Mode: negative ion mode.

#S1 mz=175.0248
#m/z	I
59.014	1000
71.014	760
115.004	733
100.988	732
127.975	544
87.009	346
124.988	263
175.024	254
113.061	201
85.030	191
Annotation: The ion is C6H7O6-. Estimated probability 0.99. Energy setting: 27.5.
Peak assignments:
  59.014 C2H3O2-
  71.014 C3H3O2-
  85.030 C4H5O2- loss of C2H2O4
  87.009 C3H3O3- loss of C3H4O3
  100.988 C3HO4- loss of C3H6O2
  115.004 C4H3O4- loss of C2H4O2
  127.975 C4O5-•
  175.024 C6H7O6- (precursor)

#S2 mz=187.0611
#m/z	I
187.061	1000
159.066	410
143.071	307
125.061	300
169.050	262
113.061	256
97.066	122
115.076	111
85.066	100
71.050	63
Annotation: The ion is C8H11O5-. Estimated probability 1.00. Energy setting: 27.5.
Peak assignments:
  71.050 C4H7O-
  85.066 C5H9O-
  97.066 C6H9O- loss of C2H2O4
  113.061 C6H9O2- loss of C2H2O3
  115.076 C6H11O2- loss of C2O3
  125.061 C7H9O2- loss of CH2O3
  143.071 C7H11O3- loss of CO2
  159.066 C7H11O4- loss of CO
  169.050 C8H9O4- loss of H2O
  187.061 C8H11O5- (precursor)

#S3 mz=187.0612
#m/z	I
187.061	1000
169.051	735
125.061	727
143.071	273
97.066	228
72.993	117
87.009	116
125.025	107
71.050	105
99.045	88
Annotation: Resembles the [M-H]- spectrum of Malic acid (O=C(O)CC(O)C(=O)O, m/z 133.0142); the precursor differs by +C4H6. 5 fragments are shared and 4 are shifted. Formula C8H12O5, [M-H]-. Treat the relationship as a lead only. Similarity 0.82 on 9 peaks. Energy setting: 27.5.
Peak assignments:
  71.050 C4H7O-
  72.993 C2HO3-
  87.009 C3H3O3-
  97.066 C6H9O- loss of C2H2O4
  125.061 C7H9O2- loss of CH2O3
  143.071 C7H11O3- loss of CO2
  169.051 C8H9O4- loss of H2O
  187.061 C8H11O5- (precursor)

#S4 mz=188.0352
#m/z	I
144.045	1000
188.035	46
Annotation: C10H6NO3-; most likely C10H7NO3 as [M-H]-. No structure assigned. Estimated probability 0.99. Energy setting: 27.5.
Peak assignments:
  144.045 C9H6NO- loss of CO2
  188.035 C10H6NO3- (precursor)
Ranked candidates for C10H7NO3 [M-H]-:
  Kynurenic acid, O=C(O)c1cc(=O)c2ccccc2[nH]1, p=0.36
  4-oxo-1H-quinoline-3-carboxylic acid, O=C(O)c1cnc2ccccc2c1O, p=0.04
  other, p=0.60

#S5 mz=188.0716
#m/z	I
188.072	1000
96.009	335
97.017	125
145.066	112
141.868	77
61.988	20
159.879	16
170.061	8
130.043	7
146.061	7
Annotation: The ion is C11H10NO2-. Estimated probability 1.00. Energy setting: 27.5.
Peak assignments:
  96.009 C4H2NO2- loss of C7H8
  97.017 C4H3NO2-•
  145.066 C10H9O- loss of HNCO
  188.072 C11H10NO2- (precursor)

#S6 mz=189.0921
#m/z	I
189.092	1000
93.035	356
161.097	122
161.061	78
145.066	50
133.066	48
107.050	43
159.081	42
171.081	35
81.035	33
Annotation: C12H13O2-; most likely C12H14O2 as [M-H]-. No structure assigned. Estimated probability 0.92. Energy setting: 27.5.
Peak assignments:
  81.035 C5H5O-
  93.035 C6H5O- loss of C6H8O
  107.050 C7H7O- loss of C5H6O
  133.066 C9H9O- loss of C3H4O
  145.066 C10H9O- loss of C2H4O
  159.081 C11H11O- loss of CH2O
  161.061 C10H9O2- loss of C2H4
  161.097 C11H13O- loss of CO
  171.081 C12H11O- loss of H2O
  189.092 C12H13O2- (precursor)

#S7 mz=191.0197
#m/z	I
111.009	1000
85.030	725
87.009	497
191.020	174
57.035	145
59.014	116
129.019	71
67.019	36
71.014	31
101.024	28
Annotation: C6H8O7, seen as [M-H]-. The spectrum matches Citric acid, O=C(O)CC(O)(CC(=O)O)C(=O)O (MSI level 2). (Carboxylic acids and derivatives). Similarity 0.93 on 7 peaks. Energy setting: 27.5.
Peak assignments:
  57.035 C3H5O-
  59.014 C2H3O2- acetate or sugar cross-ring ion
  67.019 C4H3O-
  85.030 C4H5O2-
  87.009 C3H3O3-
  111.009 C5H3O3- loss of CH4O4
  129.019 C5H5O4- loss of CH2O3
  191.020 C6H7O7- (precursor)

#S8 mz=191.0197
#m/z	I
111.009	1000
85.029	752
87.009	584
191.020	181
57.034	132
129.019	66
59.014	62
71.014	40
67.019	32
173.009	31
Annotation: [M-H]- of Citric acid (C6H8O7); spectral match. O=C(O)CC(O)(CC(=O)O)C(=O)O. Class: Carboxylic acids and derivatives. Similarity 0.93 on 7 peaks. Energy setting: 27.5.
Peak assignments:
  57.034 C3H5O-
  59.014 C2H3O2- acetate or sugar cross-ring ion
  67.019 C4H3O-
  85.029 C4H5O2-
  87.009 C3H3O3-
  111.009 C5H3O3- loss of CH4O4
  129.019 C5H5O4- loss of CH2O3
  191.020 C6H7O7- (precursor)

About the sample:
Study organism: Melia azedarach
MS platform: Q Exactive
Data set: Reference metabolome of Melia azedarach, several tissues, redundant spectra removed
